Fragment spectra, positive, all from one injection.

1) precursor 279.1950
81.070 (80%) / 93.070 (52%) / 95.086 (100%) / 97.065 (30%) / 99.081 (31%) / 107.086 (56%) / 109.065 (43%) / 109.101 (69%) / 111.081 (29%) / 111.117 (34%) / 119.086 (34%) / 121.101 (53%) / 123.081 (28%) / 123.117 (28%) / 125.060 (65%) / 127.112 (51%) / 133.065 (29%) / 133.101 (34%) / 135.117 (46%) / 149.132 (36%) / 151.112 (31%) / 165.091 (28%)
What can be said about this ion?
No confident match or formula. Eluted at 278 s.

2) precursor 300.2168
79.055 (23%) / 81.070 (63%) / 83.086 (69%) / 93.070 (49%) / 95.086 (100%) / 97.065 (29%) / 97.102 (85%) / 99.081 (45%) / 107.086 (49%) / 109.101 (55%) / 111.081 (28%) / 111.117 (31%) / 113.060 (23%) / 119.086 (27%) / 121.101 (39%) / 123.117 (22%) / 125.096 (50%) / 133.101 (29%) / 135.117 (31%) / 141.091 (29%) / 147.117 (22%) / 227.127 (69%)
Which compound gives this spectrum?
Tentative composition C16H30NO4+. Eluted at 282 s.
Assigned peaks: 79.055 = C6H7+ | 81.070 = C6H9+ | 83.086 = C6H11+ | 93.070 = C7H9+ | 95.086 = C7H11+ | 97.065 = C6H9O+ | 97.102 = C7H13+ | 99.081 = C6H11O+ | 107.086 = C8H11+ | 109.101 = C8H13+ | 111.081 = C7H11O+ | 111.117 = C8H15+ | 113.060 = C6H9O2+ | 119.086 = C9H11+ | 123.117 = C9H15+ | 135.117 = C10H15+ | 141.091 = C8H13O2+ | 147.117 = C11H15+ | 227.127 = C12H19O4+ (C4H11N lost)

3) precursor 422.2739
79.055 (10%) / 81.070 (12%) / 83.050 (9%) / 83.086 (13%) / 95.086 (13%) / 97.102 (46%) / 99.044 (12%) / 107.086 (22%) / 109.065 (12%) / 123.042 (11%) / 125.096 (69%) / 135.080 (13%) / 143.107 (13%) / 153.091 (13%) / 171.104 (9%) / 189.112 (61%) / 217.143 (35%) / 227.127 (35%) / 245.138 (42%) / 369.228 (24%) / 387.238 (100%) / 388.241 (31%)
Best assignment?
Ion C20H40NO8+, likely [M+NH4]+ of C20H36O8; structure open. Eluted at 233 s.
Assigned peaks: 79.055 = C6H7+ | 81.070 = C6H9+ | 83.050 = C5H7O+ | 83.086 = C6H11+ | 95.086 = C7H11+ | 97.102 = C7H13+ | 99.044 = C5H7O2+ | 107.086 = C8H11+ | 109.065 = C7H9O+ | 143.107 = C8H15O2+ | 189.112 = C9H17O4+ | 217.143 = C11H21O4+ | 227.127 = C12H19O4+ | 245.138 = C12H21O5+ | 369.228 = C20H33O6+ (2 H2O + NH3 lost) | 387.238 = C20H35O7+ (H2O + NH3 lost)

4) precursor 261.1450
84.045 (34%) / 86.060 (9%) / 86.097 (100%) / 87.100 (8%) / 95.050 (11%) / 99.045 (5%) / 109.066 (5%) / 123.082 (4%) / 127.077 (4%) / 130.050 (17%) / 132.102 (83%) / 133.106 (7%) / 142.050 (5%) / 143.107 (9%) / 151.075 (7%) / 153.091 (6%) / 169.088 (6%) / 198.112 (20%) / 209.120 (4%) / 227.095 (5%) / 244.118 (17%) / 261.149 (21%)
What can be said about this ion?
Tentative: gamma-Glutamylleucine (C11H20N2O5, [M+H]+), CC(C)CC(NC(=O)CCC(N)C(=O)O)C(=O)O, or a close isomer. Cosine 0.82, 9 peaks. Eluted at 76 s.
Assigned peaks: 84.045 = C4H6NO+ | 86.060 = C4H8NO+ | 86.097 = C5H12N+ | 130.050 = C5H8NO3+ | 132.102 = C6H14NO2+ | 142.050 = C6H8NO3+ | 198.112 = C10H16NO3+ (CH5NO2 lost) | 244.118 = C11H18NO5+ (NH3 lost)

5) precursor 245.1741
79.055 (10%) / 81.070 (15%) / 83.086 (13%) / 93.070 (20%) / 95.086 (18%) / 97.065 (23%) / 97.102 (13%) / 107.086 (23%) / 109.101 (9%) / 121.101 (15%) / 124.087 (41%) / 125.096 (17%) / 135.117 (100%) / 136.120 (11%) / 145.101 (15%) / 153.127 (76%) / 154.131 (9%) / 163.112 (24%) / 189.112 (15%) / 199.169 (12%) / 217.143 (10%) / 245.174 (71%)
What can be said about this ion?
Ion C13H25O4+, likely [M+H]+ of C13H24O4; structure open. Eluted at 289 s.
Assigned peaks: 79.055 = C6H7+ | 81.070 = C6H9+ | 83.086 = C6H11+ | 93.070 = C7H9+ | 95.086 = C7H11+ | 97.065 = C6H9O+ | 97.102 = C7H13+ | 107.086 = C8H11+ | 109.101 = C8H13+ | 135.117 = C10H15+ | 145.101 = C11H13+ | 153.127 = C10H17O+ (C3H8O3 lost) | 163.112 = C11H15O+ (C2H10O3 lost) | 189.112 = C9H17O4+ (C4H8 lost) | 199.169 = C12H23O2+ (CH2O2 lost) | 217.143 = C11H21O4+ (C2H4 lost) | 245.174 = C13H25O4+ (precursor)

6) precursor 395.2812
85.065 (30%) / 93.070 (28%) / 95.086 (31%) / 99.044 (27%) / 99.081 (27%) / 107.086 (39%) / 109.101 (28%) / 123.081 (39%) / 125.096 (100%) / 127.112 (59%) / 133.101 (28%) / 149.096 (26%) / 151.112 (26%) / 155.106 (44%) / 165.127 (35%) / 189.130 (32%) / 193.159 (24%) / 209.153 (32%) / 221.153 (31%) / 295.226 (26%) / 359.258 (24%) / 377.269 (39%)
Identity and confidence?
The ion is C23H39O5+. Eluted at 247 s.
Assigned peaks: 85.065 = C5H9O+ | 93.070 = C7H9+ | 95.086 = C7H11+ | 99.044 = C5H7O2+ | 99.081 = C6H11O+ | 107.086 = C8H11+ | 109.101 = C8H13+ | 127.112 = C8H15O+ | 151.112 = C10H15O+ | 155.106 = C9H15O2+ | 165.127 = C11H17O+ | 193.159 = C13H21O+ | 209.153 = C13H21O2+ | 221.153 = C14H21O2+ | 295.226 = C18H31O3+ | 359.258 = C23H35O3+ (2 H2O lost) | 377.269 = C23H37O4+ (H2O lost)

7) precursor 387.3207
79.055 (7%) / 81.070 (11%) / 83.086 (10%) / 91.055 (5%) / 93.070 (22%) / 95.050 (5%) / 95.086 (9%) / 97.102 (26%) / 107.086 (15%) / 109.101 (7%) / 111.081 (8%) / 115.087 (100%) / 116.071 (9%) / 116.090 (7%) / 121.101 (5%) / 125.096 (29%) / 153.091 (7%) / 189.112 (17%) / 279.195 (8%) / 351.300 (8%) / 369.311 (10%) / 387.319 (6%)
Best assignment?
Ion C21H43N2O4+, likely [M+H]+ of C21H42N2O4; structure open. Eluted at 288 s.
Assigned peaks: 79.055 = C6H7+ | 81.070 = C6H9+ | 83.086 = C6H11+ | 91.055 = C7H7+ | 93.070 = C7H9+ | 95.050 = C6H7O+ | 95.086 = C7H11+ | 97.102 = C7H13+ | 107.086 = C8H11+ | 109.101 = C8H13+ | 111.081 = C7H11O+ | 115.087 = C5H11N2O+ | 116.071 = C5H10NO2+ | 189.112 = C9H17O4+ | 351.300 = C21H39N2O2+ (2 H2O lost) | 369.311 = C21H41N2O3+ (H2O lost) | 387.319 = C21H43N2O4+ (precursor)

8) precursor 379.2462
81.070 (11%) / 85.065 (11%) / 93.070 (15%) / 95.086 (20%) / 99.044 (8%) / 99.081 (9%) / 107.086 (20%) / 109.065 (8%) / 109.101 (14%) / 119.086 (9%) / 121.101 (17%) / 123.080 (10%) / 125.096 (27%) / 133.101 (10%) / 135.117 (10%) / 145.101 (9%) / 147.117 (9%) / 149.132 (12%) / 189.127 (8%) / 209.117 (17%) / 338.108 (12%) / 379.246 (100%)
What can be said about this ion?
Ion C22H35O5+, likely [M+H]+ of C22H34O5; structure open. Eluted at 300 s.
Assigned peaks: 81.070 = C6H9+ | 85.065 = C5H9O+ | 93.070 = C7H9+ | 95.086 = C7H11+ | 99.044 = C5H7O2+ | 99.081 = C6H11O+ | 107.086 = C8H11+ | 109.065 = C7H9O+ | 109.101 = C8H13+ | 119.086 = C9H11+ | 135.117 = C10H15+ | 145.101 = C11H13+ | 147.117 = C11H15+ | 149.132 = C11H17+ | 189.127 = C13H17O+ | 209.117 = C12H17O3+ | 379.246 = C22H35O5+ (precursor)

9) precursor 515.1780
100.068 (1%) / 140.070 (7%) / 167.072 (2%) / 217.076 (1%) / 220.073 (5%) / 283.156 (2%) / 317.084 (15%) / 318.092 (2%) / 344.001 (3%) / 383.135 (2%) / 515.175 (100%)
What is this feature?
Precursor ion composition C21H31ClF3N2O7+; no structure assigned. Eluted at 84 s.
Assigned peaks: 140.070 = C7H10NO2+ | 167.072 = C6H12FO4+ | 220.073 = C9H15ClNO3+ | 283.156 = C12H24FO6+ | 344.001 = C10H8ClF3N2O6+• | 383.135 = C16H23ClF3N2O3+ | 515.175 = C21H31ClF3N2O7+ (precursor)

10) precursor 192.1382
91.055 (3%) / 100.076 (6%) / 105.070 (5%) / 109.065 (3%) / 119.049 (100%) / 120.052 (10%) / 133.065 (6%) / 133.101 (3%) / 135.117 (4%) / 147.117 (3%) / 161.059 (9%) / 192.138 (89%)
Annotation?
Level 2: DEET | C12H17NO | [M+H]+ | C(C)N(CC)C(=O)c1cccc(C)c1. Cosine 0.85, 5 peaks. Eluted at 234 s.
Assigned peaks: 91.055 = C7H7+ (*c1cccc(C)c1) | 100.076 = C5H10NO+ (*C(=O)N(CC)CC) | 109.065 = C7H9O+ (C5H9N lost) | 119.049 = C8H7O+ (*C(=O)c1cccc(C)c1) | 192.138 = C12H18NO+ (precursor)

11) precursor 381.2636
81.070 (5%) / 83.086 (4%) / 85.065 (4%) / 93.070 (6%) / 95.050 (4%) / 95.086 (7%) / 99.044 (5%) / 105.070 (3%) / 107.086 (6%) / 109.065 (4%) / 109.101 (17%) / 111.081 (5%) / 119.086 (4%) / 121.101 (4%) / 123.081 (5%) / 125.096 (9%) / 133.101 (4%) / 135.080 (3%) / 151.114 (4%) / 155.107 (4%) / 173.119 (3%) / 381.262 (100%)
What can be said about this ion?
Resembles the [M+H]+ spectrum of Sterebin A (CC(=O)C=CC1C(C)(O)C(O)C(O)C2C(C)(C)CCCC21C, m/z 311.2217); the precursor differs by +C4H6O. So [M+H]+ of C22H36O5. Treat the relationship as a lead only. Eluted at 286 s.
Assigned peaks: 81.070 = C6H9+ | 83.086 = C6H11+ | 85.065 = C5H9O+ | 93.070 = C7H9+ | 95.050 = C6H7O+ | 95.086 = C7H11+ | 99.044 = C5H7O2+ | 105.070 = C8H9+ | 107.086 = C8H11+ | 109.065 = C7H9O+ | 109.101 = C8H13+ | 111.081 = C7H11O+ | 119.086 = C9H11+ | 155.107 = C9H15O2+ | 381.262 = C22H37O5+ (precursor)

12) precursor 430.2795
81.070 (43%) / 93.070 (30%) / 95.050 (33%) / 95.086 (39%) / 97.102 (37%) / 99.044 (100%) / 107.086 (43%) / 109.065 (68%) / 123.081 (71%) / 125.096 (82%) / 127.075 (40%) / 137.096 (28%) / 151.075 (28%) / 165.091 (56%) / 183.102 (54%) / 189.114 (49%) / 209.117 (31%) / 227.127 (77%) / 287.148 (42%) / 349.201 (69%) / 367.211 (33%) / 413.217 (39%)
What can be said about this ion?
The ion is C22H40NO7+. Eluted at 201 s.
Assigned peaks: 81.070 = C6H9+ | 93.070 = C7H9+ | 95.050 = C6H7O+ | 95.086 = C7H11+ | 97.102 = C7H13+ | 99.044 = C5H7O2+ | 107.086 = C8H11+ | 109.065 = C7H9O+ | 127.075 = C7H11O2+ | 137.096 = C9H13O+ | 151.075 = C9H11O2+ | 165.091 = C10H13O2+ | 183.102 = C10H15O3+ | 189.114 = C12H15NO+• | 209.117 = C12H17O3+ | 227.127 = C12H19O4+ | 287.148 = C14H23O6+ | 349.201 = C20H29O5+ (C2H11NO2 lost) | 367.211 = C20H31O6+ (C2H9NO lost)

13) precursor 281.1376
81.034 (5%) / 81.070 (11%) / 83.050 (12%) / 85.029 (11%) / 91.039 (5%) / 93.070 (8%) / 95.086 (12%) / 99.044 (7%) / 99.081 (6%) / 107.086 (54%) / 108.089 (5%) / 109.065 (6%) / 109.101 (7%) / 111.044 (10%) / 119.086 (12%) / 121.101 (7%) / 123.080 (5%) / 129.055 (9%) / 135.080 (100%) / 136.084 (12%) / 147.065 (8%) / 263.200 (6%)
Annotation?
The ion is C15H21O5+. Eluted at 293 s.
Ranked candidates for C15H22O6 [M+H-H2O]+: 9% Cc1ccc(C2OC(CO)C(O)C(C(O)CO)O2)cc1C | 5% Cc1ccc(C2OCC(O)C(C(O)C(O)CO)O2)c(C)c1 | 86% other
Assigned peaks: 81.034 = C5H5O+ | 81.070 = C6H9+ | 83.050 = C5H7O+ | 85.029 = C4H5O2+ | 91.039 = C3H7O3+ | 93.070 = C7H9+ | 95.086 = C7H11+ | 99.044 = C5H7O2+ | 99.081 = C6H11O+ | 107.086 = C8H11+ | 109.065 = C7H9O+ | 109.101 = C8H13+ | 111.044 = C6H7O2+ | 119.086 = C9H11+ | 129.055 = C6H9O3+ | 147.065 = C6H11O4+

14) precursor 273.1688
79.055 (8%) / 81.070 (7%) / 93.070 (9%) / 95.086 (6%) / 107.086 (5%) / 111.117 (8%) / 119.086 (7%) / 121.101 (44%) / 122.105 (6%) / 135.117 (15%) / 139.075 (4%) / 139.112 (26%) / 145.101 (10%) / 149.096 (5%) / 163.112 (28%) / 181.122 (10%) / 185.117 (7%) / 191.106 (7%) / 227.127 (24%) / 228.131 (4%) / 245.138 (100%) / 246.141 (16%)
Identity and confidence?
Ion C14H25O5+, likely [M+H]+ of C14H24O5; structure open. Eluted at 243 s.
Assigned peaks: 79.055 = C6H7+ | 81.070 = C6H9+ | 93.070 = C7H9+ | 95.086 = C7H11+ | 107.086 = C8H11+ | 111.117 = C8H15+ | 119.086 = C9H11+ | 135.117 = C10H15+ | 139.075 = C8H11O2+ | 139.112 = C9H15O+ | 145.101 = C11H13+ | 163.112 = C11H15O+ | 181.122 = C11H17O2+ (C3H8O3 lost) | 185.117 = C10H17O3+ (C4H8O2 lost) | 191.106 = C12H15O2+ (C2H10O3 lost) | 227.127 = C12H19O4+ (C2H6O lost) | 245.138 = C12H21O5+ (C2H4 lost)

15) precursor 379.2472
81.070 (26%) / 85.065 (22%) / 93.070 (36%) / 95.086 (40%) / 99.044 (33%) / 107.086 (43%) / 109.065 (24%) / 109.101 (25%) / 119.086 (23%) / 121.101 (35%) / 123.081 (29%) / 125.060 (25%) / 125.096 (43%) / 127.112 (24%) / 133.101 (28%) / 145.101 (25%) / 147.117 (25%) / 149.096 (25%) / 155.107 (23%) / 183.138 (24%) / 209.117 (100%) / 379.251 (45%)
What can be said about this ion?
The ion is C22H35O5+. Eluted at 261 s.
Assigned peaks: 81.070 = C6H9+ | 85.065 = C5H9O+ | 93.070 = C7H9+ | 95.086 = C7H11+ | 99.044 = C5H7O2+ | 107.086 = C8H11+ | 109.065 = C7H9O+ | 109.101 = C8H13+ | 119.086 = C9H11+ | 125.060 = C7H9O2+ | 127.112 = C8H15O+ | 145.101 = C11H13+ | 147.117 = C11H15+ | 155.107 = C9H15O2+ | 183.138 = C11H19O2+ | 209.117 = C12H17O3+ | 379.251 = C22H35O5+ (precursor)

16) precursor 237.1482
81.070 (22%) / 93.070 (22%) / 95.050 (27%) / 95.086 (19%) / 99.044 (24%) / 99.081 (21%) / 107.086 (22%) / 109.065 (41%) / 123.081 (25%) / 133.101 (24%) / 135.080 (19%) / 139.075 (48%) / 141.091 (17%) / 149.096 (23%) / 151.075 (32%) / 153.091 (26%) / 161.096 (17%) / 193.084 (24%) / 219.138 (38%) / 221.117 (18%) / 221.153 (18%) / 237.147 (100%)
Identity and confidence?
The ion is C14H21O3+. Eluted at 189 s.
Assigned peaks: 81.070 = C6H9+ | 93.070 = C7H9+ | 95.050 = C6H7O+ | 95.086 = C7H11+ | 99.044 = C5H7O2+ | 99.081 = C6H11O+ | 107.086 = C8H11+ | 109.065 = C7H9O+ | 139.075 = C8H11O2+ (C6H10O lost) | 141.091 = C8H13O2+ (C6H8O lost) | 151.075 = C9H11O2+ (C5H10O lost) | 161.096 = C11H13O+ (C3H8O2 lost) | 219.138 = C14H19O2+ (H2O lost) | 221.117 = C13H17O3+ (CH4 lost) | 237.147 = C14H21O3+ (precursor)

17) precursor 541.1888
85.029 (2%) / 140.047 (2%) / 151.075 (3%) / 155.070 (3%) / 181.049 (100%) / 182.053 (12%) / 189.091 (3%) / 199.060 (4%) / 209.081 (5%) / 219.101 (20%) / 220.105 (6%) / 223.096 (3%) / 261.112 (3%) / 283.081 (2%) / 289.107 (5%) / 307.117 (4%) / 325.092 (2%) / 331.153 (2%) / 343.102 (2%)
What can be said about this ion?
No annotation. Eluted at 147 s.

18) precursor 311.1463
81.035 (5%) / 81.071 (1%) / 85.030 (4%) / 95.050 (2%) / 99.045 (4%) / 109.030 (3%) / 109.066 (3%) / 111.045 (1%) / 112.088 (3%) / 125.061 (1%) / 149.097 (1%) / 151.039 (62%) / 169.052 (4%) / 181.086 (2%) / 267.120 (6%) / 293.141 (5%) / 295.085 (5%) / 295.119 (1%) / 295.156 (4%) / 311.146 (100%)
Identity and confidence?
No confident match or formula. Eluted at 81 s.

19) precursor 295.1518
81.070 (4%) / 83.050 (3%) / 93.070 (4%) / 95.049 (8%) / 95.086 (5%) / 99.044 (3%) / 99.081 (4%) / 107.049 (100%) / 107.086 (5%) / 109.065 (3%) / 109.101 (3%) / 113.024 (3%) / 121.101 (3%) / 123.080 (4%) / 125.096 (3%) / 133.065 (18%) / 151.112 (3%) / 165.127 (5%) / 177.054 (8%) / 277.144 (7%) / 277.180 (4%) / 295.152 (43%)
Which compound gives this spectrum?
The ion is C14H24NaO5+. Another ion of the same compound would help confirm this. Eluted at 251 s.
Assigned peaks: 81.070 = C6H9+ | 93.070 = C7H9+ | 95.049 = C6H7O+ | 95.086 = C7H11+ | 107.049 = C7H7O+ | 107.086 = C8H11+ | 133.065 = C9H9O+ | 165.127 = C11H17O+ | 295.152 = C14H24NaO5+ (precursor)

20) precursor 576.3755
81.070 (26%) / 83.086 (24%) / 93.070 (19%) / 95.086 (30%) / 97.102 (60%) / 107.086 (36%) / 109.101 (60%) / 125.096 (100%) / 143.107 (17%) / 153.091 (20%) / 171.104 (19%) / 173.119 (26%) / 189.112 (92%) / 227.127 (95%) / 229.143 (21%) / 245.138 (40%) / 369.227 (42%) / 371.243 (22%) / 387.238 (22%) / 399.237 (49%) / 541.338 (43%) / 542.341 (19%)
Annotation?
The ion is C29H54NO10+. Eluted at 301 s.
Assigned peaks: 81.070 = C6H9+ | 83.086 = C6H11+ | 93.070 = C7H9+ | 95.086 = C7H11+ | 97.102 = C7H13+ | 107.086 = C8H11+ | 109.101 = C8H13+ | 143.107 = C8H15O2+ | 171.104 = C12H13N+• | 173.119 = C12H15N+• | 189.112 = C9H17O4+ | 227.127 = C12H19O4+ | 229.143 = C12H21O4+ | 245.138 = C12H21O5+ | 369.227 = C20H33O6+ | 371.243 = C20H35O6+ | 387.238 = C20H35O7+ | 399.237 = C21H35O7+ | 541.338 = C29H49O9+ (H2O + NH3 lost)

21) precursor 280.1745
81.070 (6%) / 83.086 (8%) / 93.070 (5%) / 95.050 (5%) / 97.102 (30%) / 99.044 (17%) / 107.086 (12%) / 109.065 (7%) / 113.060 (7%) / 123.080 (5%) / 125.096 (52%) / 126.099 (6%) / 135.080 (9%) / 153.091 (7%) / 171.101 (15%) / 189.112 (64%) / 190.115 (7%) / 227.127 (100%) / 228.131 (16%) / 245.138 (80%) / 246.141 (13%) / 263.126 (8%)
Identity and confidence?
Ion C12H26NO6+, likely [M+NH4]+ of C12H22O6; structure open. Eluted at 161 s.
Assigned peaks: 81.070 = C6H9+ | 83.086 = C6H11+ | 93.070 = C7H9+ | 95.050 = C6H7O+ | 97.102 = C7H13+ | 99.044 = C5H7O2+ | 107.086 = C8H11+ | 109.065 = C7H9O+ | 113.060 = C6H9O2+ | 171.101 = C9H15O3+ | 189.112 = C9H17O4+ (C3H9NO2 lost) | 227.127 = C12H19O4+ (2 H2O + NH3 lost) | 245.138 = C12H21O5+ (H2O + NH3 lost)

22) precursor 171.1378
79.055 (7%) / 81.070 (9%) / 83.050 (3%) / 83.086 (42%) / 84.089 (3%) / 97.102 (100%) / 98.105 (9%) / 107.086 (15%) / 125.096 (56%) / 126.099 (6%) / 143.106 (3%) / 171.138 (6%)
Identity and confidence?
The ion is C10H19O2+. Class: Fatty Acyls. Possibly formed in the source. Eluted at 242 s.
Assigned peaks: 79.055 = C6H7+ (C4H12O2 lost) | 81.070 = C6H9+ (C4H10O2 lost) | 83.086 = C6H11+ (C4H8O2 lost) | 97.102 = C7H13+ (C3H6O2 lost) | 107.086 = C8H11+ (C2H8O2 lost) | 171.138 = C10H19O2+ (precursor)

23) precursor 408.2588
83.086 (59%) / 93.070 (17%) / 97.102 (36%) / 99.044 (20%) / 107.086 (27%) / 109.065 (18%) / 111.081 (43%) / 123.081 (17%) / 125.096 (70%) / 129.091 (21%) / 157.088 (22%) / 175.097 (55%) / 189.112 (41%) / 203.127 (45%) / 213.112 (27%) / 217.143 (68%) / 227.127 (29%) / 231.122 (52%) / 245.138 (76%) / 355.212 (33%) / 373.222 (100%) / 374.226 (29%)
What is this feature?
The ion is C19H38NO8+. Eluted at 214 s.
Assigned peaks: 83.086 = C6H11+ | 93.070 = C7H9+ | 97.102 = C7H13+ | 99.044 = C5H7O2+ | 107.086 = C8H11+ | 109.065 = C7H9O+ | 111.081 = C7H11O+ | 129.091 = C7H13O2+ | 157.088 = C11H11N+• | 175.097 = C8H15O4+ | 189.112 = C9H17O4+ | 203.127 = C10H19O4+ | 213.112 = C11H17O4+ | 217.143 = C11H21O4+ | 231.122 = C11H19O5+ | 245.138 = C12H21O5+ | 355.212 = C19H31O6+ (2 H2O + NH3 lost) | 373.222 = C19H33O7+ (H2O + NH3 lost)

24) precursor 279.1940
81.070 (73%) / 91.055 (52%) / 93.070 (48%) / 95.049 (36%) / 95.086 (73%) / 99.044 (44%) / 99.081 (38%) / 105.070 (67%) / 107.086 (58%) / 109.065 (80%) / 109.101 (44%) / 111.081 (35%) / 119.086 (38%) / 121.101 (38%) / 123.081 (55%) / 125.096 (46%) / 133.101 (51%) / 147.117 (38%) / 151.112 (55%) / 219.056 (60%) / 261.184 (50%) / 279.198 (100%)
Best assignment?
Ion C17H27O3+, likely [M+H]+ of C17H26O3; structure open. Eluted at 250 s.
Assigned peaks: 81.070 = C6H9+ | 91.055 = C7H7+ | 93.070 = C7H9+ | 95.049 = C6H7O+ | 95.086 = C7H11+ | 99.044 = C5H7O2+ | 99.081 = C6H11O+ | 105.070 = C8H9+ | 107.086 = C8H11+ | 109.065 = C7H9O+ | 109.101 = C8H13+ | 111.081 = C7H11O+ | 119.086 = C9H11+ | 147.117 = C11H15+ | 151.112 = C10H15O+ | 261.184 = C17H25O2+ (H2O lost) | 279.198 = C17H27O3+ (precursor)

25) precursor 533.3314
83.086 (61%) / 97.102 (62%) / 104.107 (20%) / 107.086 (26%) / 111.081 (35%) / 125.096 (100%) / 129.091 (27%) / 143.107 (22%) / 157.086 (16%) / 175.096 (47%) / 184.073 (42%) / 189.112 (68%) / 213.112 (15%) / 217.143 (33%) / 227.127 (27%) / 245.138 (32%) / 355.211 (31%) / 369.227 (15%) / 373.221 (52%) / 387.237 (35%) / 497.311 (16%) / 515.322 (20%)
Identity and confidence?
Level 4: C27H48O10 | [M+H]+. Eluted at 271 s.
Assigned peaks: 83.086 = C6H11+ | 97.102 = C7H13+ | 107.086 = C8H11+ | 111.081 = C7H11O+ | 129.091 = C7H13O2+ | 143.107 = C8H15O2+ | 157.086 = C8H13O3+ | 175.096 = C8H15O4+ | 184.073 = C9H12O4+• | 189.112 = C9H17O4+ | 213.112 = C11H17O4+ | 217.143 = C11H21O4+ | 227.127 = C12H19O4+ | 245.138 = C12H21O5+ | 355.211 = C19H31O6+ | 369.227 = C20H33O6+ | 373.221 = C19H33O7+ | 387.237 = C20H35O7+ | 497.311 = C27H45O8+ (2 H2O lost) | 515.322 = C27H47O9+ (H2O lost)

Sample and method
Source given for the study: drinking fountain
Instrument: Q Exactive
Preparation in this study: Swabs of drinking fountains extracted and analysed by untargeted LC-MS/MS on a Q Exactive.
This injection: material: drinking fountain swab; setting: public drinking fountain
Study: Wide MS Course Human Habitat Group 5
